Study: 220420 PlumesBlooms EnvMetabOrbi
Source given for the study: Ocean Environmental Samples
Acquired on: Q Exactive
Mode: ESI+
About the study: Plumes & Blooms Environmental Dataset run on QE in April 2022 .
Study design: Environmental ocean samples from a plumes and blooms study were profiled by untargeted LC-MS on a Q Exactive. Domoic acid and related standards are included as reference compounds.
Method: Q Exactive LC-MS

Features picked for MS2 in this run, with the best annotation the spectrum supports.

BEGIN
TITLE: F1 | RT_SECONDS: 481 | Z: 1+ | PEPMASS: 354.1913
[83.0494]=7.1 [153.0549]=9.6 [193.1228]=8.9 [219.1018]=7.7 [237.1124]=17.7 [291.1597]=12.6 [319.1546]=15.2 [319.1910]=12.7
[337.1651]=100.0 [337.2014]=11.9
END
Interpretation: Likely formula C18H24O6 ([M+NH4]+, ion C18H28NO6+). Estimated probability 0.98.
Peak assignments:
- 337.1651: C18H25O6+ (loss of NH3)
- 319.1546: C18H23O5+ (loss of H2O + NH3)
- 291.1597: C17H23O4+ (loss of CH5NO2)
- 237.1124: C13H17O4+
- 219.1018: C13H15O3+
- 193.1228: C12H17O2+
- 153.0549: C8H9O3+
- 83.0494: C5H7O+

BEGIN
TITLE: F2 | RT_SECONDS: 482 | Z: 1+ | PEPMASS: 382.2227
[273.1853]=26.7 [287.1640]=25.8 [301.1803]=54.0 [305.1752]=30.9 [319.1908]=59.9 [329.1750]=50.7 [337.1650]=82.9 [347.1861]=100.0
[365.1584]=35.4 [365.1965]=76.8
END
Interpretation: Likely formula C20H28O6 ([M+NH4]+, ion C20H32NO6+). Estimated probability 0.95.
Peak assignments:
- 365.1965: C20H29O6+ (loss of NH3)
- 347.1861: C20H27O5+ (loss of H2O + NH3)
- 337.1650: C18H25O6+ (loss of C2H7N)
- 329.1750: C20H25O4+ (loss of 2 H2O + NH3)
- 319.1908: C19H27O4+ (loss of CH5NO2)
- 305.1752: C18H25O4+ (loss of C2H7NO2)
- 301.1803: C19H25O3+ (loss of CH7NO3)
- 287.1640: C18H23O3+ (loss of C2H9NO3)
- 273.1853: C18H25O2+

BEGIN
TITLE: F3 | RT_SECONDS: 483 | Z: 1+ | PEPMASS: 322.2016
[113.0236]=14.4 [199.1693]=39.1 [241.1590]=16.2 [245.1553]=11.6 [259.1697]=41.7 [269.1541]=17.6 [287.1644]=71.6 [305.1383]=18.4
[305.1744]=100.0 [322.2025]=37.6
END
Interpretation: Likely formula C18H24O4 ([M+NH4]+, ion C18H28NO4+). Estimated probability 0.95.
Ranked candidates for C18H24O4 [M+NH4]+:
- C=C1CCC(C2CC(=O)OC2=O)C(=O)CCC2C1CC2(C)C, p=0.06
- CC(C)=C1C(=O)OC2CCC3C(=C(C)C)C(=O)OC3CCC12, p=0.04
- other, p=0.90
Peak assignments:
- 322.2025: C18H28NO4+ (precursor)
- 305.1744: C18H25O4+ (loss of NH3)
- 287.1644: C18H23O3+ (loss of H2O + NH3)
- 269.1541: C18H21O2+ (loss of 2 H2O + NH3)
- 259.1697: C17H23O2+ (loss of CH5NO2)
- 241.1590: C17H21O+ (loss of CH7NO3)
- 199.1693: C12H23O2+
- 113.0236: C5H5O3+

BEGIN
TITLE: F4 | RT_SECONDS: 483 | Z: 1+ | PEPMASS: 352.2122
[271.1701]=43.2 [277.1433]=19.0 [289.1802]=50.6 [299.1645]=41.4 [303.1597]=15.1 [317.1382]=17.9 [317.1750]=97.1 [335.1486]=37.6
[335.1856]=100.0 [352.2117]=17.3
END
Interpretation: Likely formula C19H26O5 ([M+NH4]+, ion C19H30NO5+). Estimated probability 0.97.
Peak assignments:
- 352.2117: C19H30NO5+ (precursor)
- 335.1856: C19H27O5+ (loss of NH3)
- 317.1750: C19H25O4+ (loss of H2O + NH3)
- 303.1597: C18H23O4+ (loss of CH7NO)
- 299.1645: C19H23O3+ (loss of 2 H2O + NH3)
- 289.1802: C18H25O3+ (loss of CH5NO2)
- 277.1433: C16H21O4+ (loss of C3H9NO)
- 271.1701: C18H23O2+ (loss of CH7NO3)

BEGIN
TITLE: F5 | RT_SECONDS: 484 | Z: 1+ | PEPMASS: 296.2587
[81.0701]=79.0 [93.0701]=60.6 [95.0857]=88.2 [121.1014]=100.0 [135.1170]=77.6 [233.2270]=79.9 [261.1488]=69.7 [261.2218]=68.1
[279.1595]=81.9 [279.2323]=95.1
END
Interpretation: Ion formula C18H34NO2+; adduct and structure open. Estimated probability 1.00.
Peak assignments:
- 279.2323: C18H31O2+ (loss of NH3)
- 261.2218: C18H29O+ (loss of H2O + NH3)
- 233.2270: C17H29+ (loss of CH5NO2)
- 135.1170: C10H15+
- 121.1014: C9H13+
- 95.0857: C7H11+
- 93.0701: C7H9+
- 81.0701: C6H9+

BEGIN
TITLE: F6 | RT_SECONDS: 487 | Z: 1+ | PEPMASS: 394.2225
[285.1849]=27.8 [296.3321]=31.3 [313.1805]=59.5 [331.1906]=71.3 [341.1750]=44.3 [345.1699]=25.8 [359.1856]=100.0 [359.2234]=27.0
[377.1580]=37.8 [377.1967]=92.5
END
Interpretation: Likely formula C21H28O6 ([M+NH4]+, ion C21H32NO6+). Estimated probability 0.96.
Peak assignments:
- 377.1967: C21H29O6+ (loss of NH3)
- 359.1856: C21H27O5+ (loss of H2O + NH3)
- 345.1699: C20H25O5+ (loss of CH7NO)
- 341.1750: C21H25O4+ (loss of 2 H2O + NH3)
- 331.1906: C20H27O4+ (loss of CH5NO2)
- 313.1805: C20H25O3+ (loss of CH7NO3)
- 285.1849: C19H25O2+

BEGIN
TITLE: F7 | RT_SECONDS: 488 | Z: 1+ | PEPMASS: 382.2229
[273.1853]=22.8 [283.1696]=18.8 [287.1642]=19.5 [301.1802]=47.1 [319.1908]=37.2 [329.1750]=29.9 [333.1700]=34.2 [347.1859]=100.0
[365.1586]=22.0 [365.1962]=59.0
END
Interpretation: Likely formula C20H28O6 ([M+NH4]+, ion C20H32NO6+). Estimated probability 0.94.
Peak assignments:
- 365.1962: C20H29O6+ (loss of NH3)
- 347.1859: C20H27O5+ (loss of H2O + NH3)
- 333.1700: C19H25O5+ (loss of CH7NO)
- 329.1750: C20H25O4+ (loss of 2 H2O + NH3)
- 319.1908: C19H27O4+ (loss of CH5NO2)
- 301.1802: C19H25O3+ (loss of CH7NO3)
- 287.1642: C18H23O3+ (loss of C2H9NO3)
- 283.1696: C19H23O2+ (loss of CH9NO4)
- 273.1853: C18H25O2+

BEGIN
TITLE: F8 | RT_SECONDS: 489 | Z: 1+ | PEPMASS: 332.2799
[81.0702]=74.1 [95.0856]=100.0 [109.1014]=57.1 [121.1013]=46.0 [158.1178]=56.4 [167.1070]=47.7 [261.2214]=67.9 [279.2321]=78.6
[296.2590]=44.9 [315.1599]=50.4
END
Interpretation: Ion formula C18H38NO4+; adduct and structure open. Estimated probability 1.00.
Peak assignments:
- 296.2590: C18H34NO2+ (loss of 2 H2O)
- 279.2321: C18H31O2+ (loss of 2 H2O + NH3)
- 261.2214: C18H29O+ (loss of H9NO3)
- 167.1070: C10H15O2+
- 158.1178: C8H16NO2+
- 121.1013: C9H13+
- 109.1014: C8H13+
- 95.0856: C7H11+
- 81.0702: C6H9+

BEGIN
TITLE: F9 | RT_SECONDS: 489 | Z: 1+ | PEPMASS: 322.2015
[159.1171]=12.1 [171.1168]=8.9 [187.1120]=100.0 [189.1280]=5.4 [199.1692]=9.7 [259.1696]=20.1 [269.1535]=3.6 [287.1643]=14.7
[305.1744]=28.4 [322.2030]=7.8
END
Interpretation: Likely formula C18H24O4 ([M+NH4]+, ion C18H28NO4+). Estimated probability 0.97.
Ranked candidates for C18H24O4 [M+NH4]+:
- C=C1CCC(C2CC(=O)OC2=O)C(=O)CCC2C1CC2(C)C, p=0.11
- other, p=0.89
Peak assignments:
- 322.2030: C18H28NO4+ (precursor)
- 305.1744: C18H25O4+ (loss of NH3)
- 287.1643: C18H23O3+ (loss of H2O + NH3)
- 259.1696: C17H23O2+ (loss of CH5NO2)
- 199.1692: C12H23O2+
- 189.1280: C13H17O+
- 187.1120: C13H15O+
- 171.1168: C13H15+
- 159.1171: C12H15+

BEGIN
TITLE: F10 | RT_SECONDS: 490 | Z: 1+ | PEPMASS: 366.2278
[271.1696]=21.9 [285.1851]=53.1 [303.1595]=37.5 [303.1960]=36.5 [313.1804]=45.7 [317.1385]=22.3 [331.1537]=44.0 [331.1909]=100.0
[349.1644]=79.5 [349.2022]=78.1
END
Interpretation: Likely formula C20H28O5 ([M+NH4]+, ion C20H32NO5+). Estimated probability 0.98.
Peak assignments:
- 349.2022: C20H29O5+ (loss of NH3)
- 331.1909: C20H27O4+ (loss of H2O + NH3)
- 313.1804: C20H25O3+ (loss of 2 H2O + NH3)
- 303.1960: C19H27O3+ (loss of CH5NO2)
- 303.1595: C18H23O4+ (loss of C2H9NO)
- 285.1851: C19H25O2+ (loss of CH7NO3)
- 271.1696: C18H23O2+ (loss of C2H9NO3)

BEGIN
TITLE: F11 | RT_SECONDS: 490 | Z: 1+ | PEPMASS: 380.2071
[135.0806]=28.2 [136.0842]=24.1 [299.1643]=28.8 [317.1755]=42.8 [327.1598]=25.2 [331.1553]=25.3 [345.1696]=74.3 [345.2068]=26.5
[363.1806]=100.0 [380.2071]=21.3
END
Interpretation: Likely formula C20H26O6 ([M+NH4]+, ion C20H30NO6+). Estimated probability 0.95.
Peak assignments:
- 380.2071: C20H30NO6+ (precursor)
- 363.1806: C20H27O6+ (loss of NH3)
- 345.1696: C20H25O5+ (loss of H2O + NH3)
- 331.1553: C19H23O5+ (loss of CH7NO)
- 327.1598: C20H23O4+ (loss of 2 H2O + NH3)
- 317.1755: C19H25O4+ (loss of CH5NO2)
- 299.1643: C19H23O3+ (loss of CH7NO3)
- 135.0806: C9H11O+

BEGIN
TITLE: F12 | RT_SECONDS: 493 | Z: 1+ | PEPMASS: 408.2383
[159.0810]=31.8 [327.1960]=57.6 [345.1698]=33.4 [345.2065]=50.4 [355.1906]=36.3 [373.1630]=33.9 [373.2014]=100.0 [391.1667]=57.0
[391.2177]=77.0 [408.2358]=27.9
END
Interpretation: Likely formula C22H30O6 ([M+NH4]+, ion C22H34NO6+). Estimated probability 0.93.
Peak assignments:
- 408.2358: C22H34NO6+ (precursor)
- 373.2014: C22H29O5+ (loss of H2O + NH3)
- 355.1906: C22H27O4+ (loss of 2 H2O + NH3)
- 345.2065: C21H29O4+ (loss of CH5NO2)
- 345.1698: C20H25O5+ (loss of C2H9NO)
- 327.1960: C21H27O3+ (loss of CH7NO3)
- 159.0810: C11H11O+

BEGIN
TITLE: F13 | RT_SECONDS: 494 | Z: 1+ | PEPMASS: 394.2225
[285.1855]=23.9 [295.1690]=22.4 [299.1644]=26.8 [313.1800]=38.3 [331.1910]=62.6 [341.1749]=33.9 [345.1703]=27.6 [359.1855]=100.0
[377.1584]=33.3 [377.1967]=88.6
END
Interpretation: Likely formula C21H28O6 ([M+NH4]+, ion C21H32NO6+). Estimated probability 0.96.
Peak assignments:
- 377.1967: C21H29O6+ (loss of NH3)
- 359.1855: C21H27O5+ (loss of H2O + NH3)
- 345.1703: C20H25O5+ (loss of CH7NO)
- 341.1749: C21H25O4+ (loss of 2 H2O + NH3)
- 331.1910: C20H27O4+ (loss of CH5NO2)
- 313.1800: C20H25O3+ (loss of CH7NO3)
- 299.1644: C19H23O3+ (loss of C2H9NO3)
- 295.1690: C20H23O2+ (loss of CH9NO4)
- 285.1855: C19H25O2+

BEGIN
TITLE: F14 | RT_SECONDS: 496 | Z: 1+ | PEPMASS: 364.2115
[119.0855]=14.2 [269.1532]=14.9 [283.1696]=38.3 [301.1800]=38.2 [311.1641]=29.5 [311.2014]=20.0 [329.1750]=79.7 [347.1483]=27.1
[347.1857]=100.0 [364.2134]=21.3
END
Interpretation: Likely formula C20H26O5 ([M+NH4]+, ion C20H30NO5+). Estimated probability 0.95.
Peak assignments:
- 364.2134: C20H30NO5+ (precursor)
- 347.1857: C20H27O5+ (loss of NH3)
- 329.1750: C20H25O4+ (loss of H2O + NH3)
- 311.1641: C20H23O3+ (loss of 2 H2O + NH3)
- 301.1800: C19H25O3+ (loss of CH5NO2)
- 283.1696: C19H23O2+ (loss of CH7NO3)
- 269.1532: C18H21O2+ (loss of C2H9NO3)
- 119.0855: C9H11+

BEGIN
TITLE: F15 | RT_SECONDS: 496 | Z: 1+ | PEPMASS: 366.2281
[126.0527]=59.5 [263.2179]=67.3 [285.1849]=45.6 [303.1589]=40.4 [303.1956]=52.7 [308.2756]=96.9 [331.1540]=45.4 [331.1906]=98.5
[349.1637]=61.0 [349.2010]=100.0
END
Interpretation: Likely formula C20H28O5 ([M+NH4]+, ion C20H32NO5+). Estimated probability 0.97.
Peak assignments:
- 349.2010: C20H29O5+ (loss of NH3)
- 331.1906: C20H27O4+ (loss of H2O + NH3)
- 303.1956: C19H27O3+ (loss of CH5NO2)
- 303.1589: C18H23O4+ (loss of C2H9NO)
- 285.1849: C19H25O2+ (loss of CH7NO3)

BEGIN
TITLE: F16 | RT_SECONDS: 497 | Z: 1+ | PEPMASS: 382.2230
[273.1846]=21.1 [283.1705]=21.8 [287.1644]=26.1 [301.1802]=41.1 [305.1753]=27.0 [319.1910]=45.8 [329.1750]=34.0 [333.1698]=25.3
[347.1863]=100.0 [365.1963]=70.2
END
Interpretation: Likely formula C20H28O6 ([M+NH4]+, ion C20H32NO6+). Estimated probability 0.97.
Peak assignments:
- 365.1963: C20H29O6+ (loss of NH3)
- 347.1863: C20H27O5+ (loss of H2O + NH3)
- 333.1698: C19H25O5+ (loss of CH7NO)
- 329.1750: C20H25O4+ (loss of 2 H2O + NH3)
- 319.1910: C19H27O4+ (loss of CH5NO2)
- 305.1753: C18H25O4+ (loss of C2H7NO2)
- 301.1802: C19H25O3+ (loss of CH7NO3)
- 287.1644: C18H23O3+ (loss of C2H9NO3)
- 283.1705: C19H23O2+ (loss of CH9NO4)
- 273.1846: C18H25O2+

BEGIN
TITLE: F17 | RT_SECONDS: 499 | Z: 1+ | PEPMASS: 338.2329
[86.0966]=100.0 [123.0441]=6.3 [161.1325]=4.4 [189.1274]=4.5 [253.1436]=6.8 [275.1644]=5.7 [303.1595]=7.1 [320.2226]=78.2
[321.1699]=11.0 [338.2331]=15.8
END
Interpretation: Likely formula C19H31NO4 ([M+H]+, ion C19H32NO4+). Estimated probability 0.83.
Peak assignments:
- 338.2331: C19H32NO4+ (precursor)
- 320.2226: C19H30NO3+ (loss of H2O)
- 275.1644: C17H23O3+ (loss of C2H9NO)
- 253.1436: C14H21O4+ (loss of C5H11N)
- 189.1274: C13H17O+
- 161.1325: C12H17+
- 123.0441: C7H7O2+
- 86.0966: C5H12N+

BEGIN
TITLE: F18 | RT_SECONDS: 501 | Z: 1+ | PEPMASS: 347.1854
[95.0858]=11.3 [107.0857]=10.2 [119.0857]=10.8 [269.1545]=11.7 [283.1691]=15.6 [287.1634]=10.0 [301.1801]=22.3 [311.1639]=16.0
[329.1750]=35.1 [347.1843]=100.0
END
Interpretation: Ion formula C20H27O5+; adduct and structure open. Estimated probability 1.00.
Peak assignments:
- 347.1843: C20H27O5+ (precursor)
- 329.1750: C20H25O4+ (loss of H2O)
- 311.1639: C20H23O3+ (loss of 2 H2O)
- 301.1801: C19H25O3+ (loss of CH2O2)
- 283.1691: C19H23O2+ (loss of CH2O2 + H2O)
- 269.1545: C18H21O2+ (loss of C2H6O3)
- 119.0857: C9H11+
- 107.0857: C8H11+
- 95.0858: C7H11+

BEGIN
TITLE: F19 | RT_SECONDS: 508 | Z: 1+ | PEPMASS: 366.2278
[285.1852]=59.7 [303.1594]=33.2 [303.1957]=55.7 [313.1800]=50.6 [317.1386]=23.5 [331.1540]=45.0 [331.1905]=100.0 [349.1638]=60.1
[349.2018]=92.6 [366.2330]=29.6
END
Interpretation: Likely formula C20H28O5 ([M+NH4]+, ion C20H32NO5+). Estimated probability 0.97.
Peak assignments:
- 349.2018: C20H29O5+ (loss of NH3)
- 331.1905: C20H27O4+ (loss of H2O + NH3)
- 313.1800: C20H25O3+ (loss of 2 H2O + NH3)
- 303.1957: C19H27O3+ (loss of CH5NO2)
- 303.1594: C18H23O4+ (loss of C2H9NO)
- 285.1852: C19H25O2+ (loss of CH7NO3)

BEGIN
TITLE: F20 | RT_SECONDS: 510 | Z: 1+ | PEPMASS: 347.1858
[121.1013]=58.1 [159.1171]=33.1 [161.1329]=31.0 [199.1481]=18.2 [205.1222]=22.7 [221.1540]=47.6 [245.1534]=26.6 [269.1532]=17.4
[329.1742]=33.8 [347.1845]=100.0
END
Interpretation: Ion formula C20H27O5+; adduct and structure open. Estimated probability 1.00.
Peak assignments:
- 347.1845: C20H27O5+ (precursor)
- 329.1742: C20H25O4+ (loss of H2O)
- 269.1532: C18H21O2+ (loss of C2H6O3)
- 245.1534: C16H21O2+
- 221.1540: C14H21O2+
- 205.1222: C13H17O2+
- 199.1481: C15H19+
- 161.1329: C12H17+
- 159.1171: C12H15+
- 121.1013: C9H13+

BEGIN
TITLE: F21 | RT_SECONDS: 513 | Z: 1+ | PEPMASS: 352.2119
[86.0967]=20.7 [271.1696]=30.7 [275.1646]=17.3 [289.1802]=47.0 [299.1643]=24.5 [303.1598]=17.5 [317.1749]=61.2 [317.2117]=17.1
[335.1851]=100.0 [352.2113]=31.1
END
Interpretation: Ion formula C19H30NO5+; adduct and structure open. Estimated probability 1.00.
Peak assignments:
- 352.2113: C19H30NO5+ (precursor)
- 335.1851: C19H27O5+ (loss of NH3)
- 317.1749: C19H25O4+ (loss of H2O + NH3)
- 303.1598: C18H23O4+ (loss of CH7NO)
- 299.1643: C19H23O3+ (loss of 2 H2O + NH3)
- 289.1802: C18H25O3+ (loss of CH5NO2)
- 275.1646: C17H23O3+ (loss of C2H7NO2)
- 271.1696: C18H23O2+ (loss of CH7NO3)

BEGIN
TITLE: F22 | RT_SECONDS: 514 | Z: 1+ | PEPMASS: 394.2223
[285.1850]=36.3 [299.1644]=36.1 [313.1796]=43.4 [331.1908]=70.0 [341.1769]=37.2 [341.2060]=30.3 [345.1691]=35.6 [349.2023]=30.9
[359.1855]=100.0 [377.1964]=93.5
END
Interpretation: Likely formula C21H28O6 ([M+NH4]+, ion C21H32NO6+). Estimated probability 0.94.
Peak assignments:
- 377.1964: C21H29O6+ (loss of NH3)
- 359.1855: C21H27O5+ (loss of H2O + NH3)
- 349.2023: C20H29O5+ (loss of CH3NO)
- 345.1691: C20H25O5+ (loss of CH7NO)
- 331.1908: C20H27O4+ (loss of CH5NO2)
- 313.1796: C20H25O3+ (loss of CH7NO3)
- 299.1644: C19H23O3+ (loss of C2H9NO3)
- 285.1850: C19H25O2+

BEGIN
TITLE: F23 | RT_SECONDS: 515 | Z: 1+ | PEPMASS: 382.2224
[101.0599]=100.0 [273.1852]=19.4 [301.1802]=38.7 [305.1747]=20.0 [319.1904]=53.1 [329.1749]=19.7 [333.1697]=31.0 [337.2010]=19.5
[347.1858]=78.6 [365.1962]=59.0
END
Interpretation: Likely formula C20H28O6 ([M+NH4]+, ion C20H32NO6+). Estimated probability 0.95.
Peak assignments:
- 365.1962: C20H29O6+ (loss of NH3)
- 347.1858: C20H27O5+ (loss of H2O + NH3)
- 337.2010: C19H29O5+ (loss of CH3NO)
- 333.1697: C19H25O5+ (loss of CH7NO)
- 329.1749: C20H25O4+ (loss of 2 H2O + NH3)
- 319.1904: C19H27O4+ (loss of CH5NO2)
- 305.1747: C18H25O4+ (loss of C2H7NO2)
- 301.1802: C19H25O3+ (loss of CH7NO3)
- 273.1852: C18H25O2+
- 101.0599: C5H9O2+

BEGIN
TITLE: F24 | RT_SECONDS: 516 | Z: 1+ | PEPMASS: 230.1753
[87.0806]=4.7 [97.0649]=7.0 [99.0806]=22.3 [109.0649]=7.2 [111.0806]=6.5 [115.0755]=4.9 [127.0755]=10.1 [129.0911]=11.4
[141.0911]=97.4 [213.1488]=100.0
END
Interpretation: Likely formula C12H20O3 ([M+NH4]+, ion C12H24NO3+). Estimated probability 0.94.
Peak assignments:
- 213.1488: C12H21O3+ (loss of NH3)
- 141.0911: C8H13O2+ (loss of C4H11NO)
- 129.0911: C7H13O2+
- 127.0755: C7H11O2+
- 115.0755: C6H11O2+
- 111.0806: C7H11O+
- 109.0649: C7H9O+
- 99.0806: C6H11O+
- 97.0649: C6H9O+
- 87.0806: C5H11O+

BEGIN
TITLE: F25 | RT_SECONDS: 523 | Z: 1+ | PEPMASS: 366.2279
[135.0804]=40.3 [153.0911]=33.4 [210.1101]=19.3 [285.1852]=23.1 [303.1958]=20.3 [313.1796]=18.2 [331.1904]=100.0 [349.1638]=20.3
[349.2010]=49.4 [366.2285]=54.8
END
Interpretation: Likely formula C20H28O5 ([M+NH4]+, ion C20H32NO5+). Estimated probability 0.98.
Peak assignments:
- 366.2285: C20H32NO5+ (precursor)
- 349.2010: C20H29O5+ (loss of NH3)
- 331.1904: C20H27O4+ (loss of H2O + NH3)
- 313.1796: C20H25O3+ (loss of 2 H2O + NH3)
- 303.1958: C19H27O3+ (loss of CH5NO2)
- 285.1852: C19H25O2+ (loss of CH7NO3)
- 153.0911: C9H13O2+
- 135.0804: C9H11O+

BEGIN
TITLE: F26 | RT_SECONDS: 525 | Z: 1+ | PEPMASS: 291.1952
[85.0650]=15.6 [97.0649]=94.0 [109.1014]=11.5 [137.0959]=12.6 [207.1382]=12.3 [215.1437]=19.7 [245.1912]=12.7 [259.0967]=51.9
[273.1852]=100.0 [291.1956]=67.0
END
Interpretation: Ion formula C18H27O3+; adduct and structure open. Estimated probability 1.00.
Peak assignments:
- 291.1956: C18H27O3+ (precursor)
- 273.1852: C18H25O2+ (loss of H2O)
- 245.1912: C17H25O+ (loss of CH2O2)
- 215.1437: C15H19O+ (loss of C3H8O2)
- 207.1382: C13H19O2+ (loss of C5H8O)
- 137.0959: C9H13O+
- 109.1014: C8H13+
- 97.0649: C6H9O+
- 85.0650: C5H9O+

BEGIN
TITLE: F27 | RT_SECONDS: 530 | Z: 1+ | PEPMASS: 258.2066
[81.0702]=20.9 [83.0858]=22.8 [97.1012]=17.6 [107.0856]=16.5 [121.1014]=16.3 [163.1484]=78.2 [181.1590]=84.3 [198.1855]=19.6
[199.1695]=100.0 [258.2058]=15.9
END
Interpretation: Ion formula C14H28NO3+; adduct and structure open. Estimated probability 1.00.
Peak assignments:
- 258.2058: C14H28NO3+ (precursor)
- 199.1695: C12H23O2+ (loss of C2H5NO)
- 198.1855: C12H24NO+ (loss of C2H4O2)
- 181.1590: C12H21O+ (loss of C2H7NO2)
- 163.1484: C12H19+ (loss of C2H9NO3)
- 121.1014: C9H13+
- 107.0856: C8H11+
- 97.1012: C7H13+
- 83.0858: C6H11+
- 81.0702: C6H9+

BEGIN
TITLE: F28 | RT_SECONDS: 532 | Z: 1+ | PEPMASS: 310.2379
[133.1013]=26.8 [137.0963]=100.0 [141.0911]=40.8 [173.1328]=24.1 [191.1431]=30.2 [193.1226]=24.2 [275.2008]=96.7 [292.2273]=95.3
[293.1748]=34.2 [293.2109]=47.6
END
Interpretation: Ion formula C18H32NO3+; adduct and structure open. Estimated probability 0.99.
Peak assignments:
- 293.2109: C18H29O3+ (loss of NH3)
- 292.2273: C18H30NO2+ (loss of H2O)
- 275.2008: C18H27O2+ (loss of H2O + NH3)
- 193.1226: C12H17O2+
- 191.1431: C13H19O+
- 141.0911: C8H13O2+
- 137.0963: C9H13O+
- 133.1013: C10H13+

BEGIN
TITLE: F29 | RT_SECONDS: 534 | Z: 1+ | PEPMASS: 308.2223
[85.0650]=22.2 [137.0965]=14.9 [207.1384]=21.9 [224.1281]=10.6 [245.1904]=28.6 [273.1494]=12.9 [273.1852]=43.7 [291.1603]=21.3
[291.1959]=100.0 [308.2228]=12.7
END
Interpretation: Ion formula C18H30NO3+; adduct and structure open. Estimated probability 0.99.
Peak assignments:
- 308.2228: C18H30NO3+ (precursor)
- 291.1959: C18H27O3+ (loss of NH3)
- 273.1852: C18H25O2+ (loss of H2O + NH3)
- 245.1904: C17H25O+ (loss of CH5NO2)
- 224.1281: C12H18NO3+ (loss of C6H12)
- 207.1384: C13H19O2+
- 137.0965: C9H13O+
- 85.0650: C5H9O+

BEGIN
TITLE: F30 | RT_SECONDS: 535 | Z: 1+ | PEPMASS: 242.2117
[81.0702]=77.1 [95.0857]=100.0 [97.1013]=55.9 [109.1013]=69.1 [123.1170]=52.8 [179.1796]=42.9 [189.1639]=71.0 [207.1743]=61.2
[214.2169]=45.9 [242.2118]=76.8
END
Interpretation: Ion formula C14H28NO2+; adduct and structure open. Estimated probability 1.00.
Peak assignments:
- 242.2118: C14H28NO2+ (precursor)
- 214.2169: C13H28NO+ (loss of CO)
- 207.1743: C14H23O+ (loss of H2O + NH3)
- 189.1639: C14H21+ (loss of 2 H2O + NH3)
- 179.1796: C13H23+ (loss of CH5NO2)
- 123.1170: C9H15+
- 109.1013: C8H13+
- 97.1013: C7H13+
- 95.0857: C7H11+
- 81.0702: C6H9+

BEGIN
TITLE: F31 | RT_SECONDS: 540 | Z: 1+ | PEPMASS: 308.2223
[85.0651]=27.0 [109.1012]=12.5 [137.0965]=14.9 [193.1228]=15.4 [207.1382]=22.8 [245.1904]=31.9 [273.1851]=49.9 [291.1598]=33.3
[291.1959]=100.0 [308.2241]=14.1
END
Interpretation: Ion formula C18H30NO3+; adduct and structure open. Estimated probability 0.99.
Peak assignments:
- 308.2241: C18H30NO3+ (precursor)
- 291.1959: C18H27O3+ (loss of NH3)
- 273.1851: C18H25O2+ (loss of H2O + NH3)
- 245.1904: C17H25O+ (loss of CH5NO2)
- 207.1382: C13H19O2+
- 193.1228: C12H17O2+
- 137.0965: C9H13O+
- 109.1012: C8H13+
- 85.0651: C5H9O+

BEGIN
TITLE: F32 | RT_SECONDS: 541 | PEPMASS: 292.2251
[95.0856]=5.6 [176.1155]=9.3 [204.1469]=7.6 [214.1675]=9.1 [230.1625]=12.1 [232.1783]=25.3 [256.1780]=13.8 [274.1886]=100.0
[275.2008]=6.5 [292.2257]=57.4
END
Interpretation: Not annotated.

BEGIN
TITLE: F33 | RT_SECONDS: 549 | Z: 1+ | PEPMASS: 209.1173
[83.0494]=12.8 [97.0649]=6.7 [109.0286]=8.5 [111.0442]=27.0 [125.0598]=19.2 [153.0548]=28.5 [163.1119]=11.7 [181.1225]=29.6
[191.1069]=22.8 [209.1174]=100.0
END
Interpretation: Ion formula C12H17O3+; adduct and structure open. Estimated probability 1.00.
Peak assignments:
- 209.1174: C12H17O3+ (precursor)
- 191.1069: C12H15O2+ (loss of H2O)
- 181.1225: C11H17O2+ (loss of CO)
- 163.1119: C11H15O+ (loss of CH2O2)
- 153.0548: C8H9O3+ (loss of C4H8)
- 125.0598: C7H9O2+ (loss of C5H8O)
- 111.0442: C6H7O2+ (loss of C6H10O)
- 109.0286: C6H5O2+
- 97.0649: C6H9O+
- 83.0494: C5H7O+

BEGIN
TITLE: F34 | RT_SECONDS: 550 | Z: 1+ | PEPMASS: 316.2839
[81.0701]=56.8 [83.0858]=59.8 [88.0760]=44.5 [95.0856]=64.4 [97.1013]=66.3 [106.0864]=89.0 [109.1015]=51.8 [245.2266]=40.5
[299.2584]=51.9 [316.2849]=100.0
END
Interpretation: Ion formula C18H38NO3+; adduct and structure open. Estimated probability 0.99.
Peak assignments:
- 316.2849: C18H38NO3+ (precursor)
- 299.2584: C18H35O3+ (loss of NH3)
- 245.2266: C18H29+ (loss of H9NO3)
- 109.1015: C8H13+
- 97.1013: C7H13+
- 95.0856: C7H11+
- 83.0858: C6H11+
- 81.0701: C6H9+

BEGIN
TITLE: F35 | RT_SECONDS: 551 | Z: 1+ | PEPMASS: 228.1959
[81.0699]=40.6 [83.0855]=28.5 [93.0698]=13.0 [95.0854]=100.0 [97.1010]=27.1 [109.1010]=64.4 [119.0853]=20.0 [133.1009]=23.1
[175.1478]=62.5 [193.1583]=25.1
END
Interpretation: Ion formula C13H26NO2+; adduct and structure open. Class: Fatty Acyls. Estimated probability 1.00.
Peak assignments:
- 193.1583: C13H21O+ (loss of H2O + NH3)
- 175.1478: C13H19+ (loss of 2 H2O + NH3)
- 133.1009: C10H13+ (loss of C3H13NO2)
- 119.0853: C9H11+
- 109.1010: C8H13+
- 97.1010: C7H13+
- 95.0854: C7H11+
- 93.0698: C7H9+
- 83.0855: C6H11+
- 81.0699: C6H9+

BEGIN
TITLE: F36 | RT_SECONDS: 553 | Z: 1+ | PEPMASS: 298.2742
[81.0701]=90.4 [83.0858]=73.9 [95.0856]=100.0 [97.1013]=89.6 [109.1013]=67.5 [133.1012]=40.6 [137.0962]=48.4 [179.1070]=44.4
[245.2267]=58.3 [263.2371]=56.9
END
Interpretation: Ion formula C18H36NO2+; adduct and structure open. Class: Fatty Acyls. Estimated probability 1.00.
Peak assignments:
- 263.2371: C18H31O+ (loss of H2O + NH3)
- 245.2267: C18H29+ (loss of 2 H2O + NH3)
- 137.0962: C9H13O+
- 133.1012: C10H13+
- 109.1013: C8H13+
- 97.1013: C7H13+
- 95.0856: C7H11+
- 83.0858: C6H11+
- 81.0701: C6H9+

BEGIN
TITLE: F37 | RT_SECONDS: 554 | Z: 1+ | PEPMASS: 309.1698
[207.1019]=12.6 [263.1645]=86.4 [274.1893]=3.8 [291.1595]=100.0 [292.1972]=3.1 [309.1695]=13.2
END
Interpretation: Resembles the [M+H]+ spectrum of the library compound (CC(C(=O)O)=C1CCC2(C)CCC(O)C(C)C2C1=O, m/z 267.1591); the precursor differs by +C2H2O. Formula C17H24O5, [M+H]+. The scaffold is a hypothesis.
Peak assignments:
- 309.1695: C17H25O5+ (precursor)
- 291.1595: C17H23O4+ (loss of H2O)
- 263.1645: C16H23O3+ (loss of CH2O2)

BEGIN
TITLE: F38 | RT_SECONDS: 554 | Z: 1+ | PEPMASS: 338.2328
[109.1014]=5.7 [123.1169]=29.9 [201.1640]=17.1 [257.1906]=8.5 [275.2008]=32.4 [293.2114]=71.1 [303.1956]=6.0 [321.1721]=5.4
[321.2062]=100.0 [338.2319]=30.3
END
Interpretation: Likely formula C19H28O4 ([M+NH4]+, ion C19H32NO4+). Estimated probability 0.98.
Peak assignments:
- 338.2319: C19H32NO4+ (precursor)
- 321.2062: C19H29O4+ (loss of NH3)
- 303.1956: C19H27O3+ (loss of H2O + NH3)
- 293.2114: C18H29O3+ (loss of CH3NO)
- 275.2008: C18H27O2+ (loss of CH5NO2)
- 257.1906: C18H25O+ (loss of CH7NO3)
- 201.1640: C15H21+
- 123.1169: C9H15+
- 109.1014: C8H13+
